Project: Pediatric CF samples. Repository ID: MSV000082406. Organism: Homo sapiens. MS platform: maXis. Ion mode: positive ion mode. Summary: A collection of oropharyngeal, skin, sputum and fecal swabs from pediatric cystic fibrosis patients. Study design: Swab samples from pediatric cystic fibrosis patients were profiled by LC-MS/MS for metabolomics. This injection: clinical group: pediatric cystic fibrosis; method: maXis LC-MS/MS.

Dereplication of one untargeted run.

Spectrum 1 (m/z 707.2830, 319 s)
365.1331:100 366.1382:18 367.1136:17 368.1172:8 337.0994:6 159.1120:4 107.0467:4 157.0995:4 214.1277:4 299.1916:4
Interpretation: Formula C33H36F2N10O6 ([M+H]+), rings plus double bonds: 20. No structure assigned.

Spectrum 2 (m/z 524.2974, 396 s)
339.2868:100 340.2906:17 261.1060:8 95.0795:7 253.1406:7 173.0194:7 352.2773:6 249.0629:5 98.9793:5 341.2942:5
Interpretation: Composition C24H47NO9P+; not identified further. Class: Glycerophospholipids. Estimated probability 0.99.

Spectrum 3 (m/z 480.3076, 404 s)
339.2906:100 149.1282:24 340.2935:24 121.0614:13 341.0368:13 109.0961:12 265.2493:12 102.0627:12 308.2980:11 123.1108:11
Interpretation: [M+H]+ of LPE 18:1, C23H46NO7P (rule-based lipid annotation).

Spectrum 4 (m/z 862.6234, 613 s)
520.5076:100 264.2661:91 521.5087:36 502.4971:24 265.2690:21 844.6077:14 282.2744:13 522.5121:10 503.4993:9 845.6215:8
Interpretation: Peaks explained: 520.5076 C34H66NO2+, 502.4971 C34H64NO+. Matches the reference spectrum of Hex2Cer 18:1;O2/16:0: C46H87NO13, ion [M+H]+. Double-bond positions are not determined.
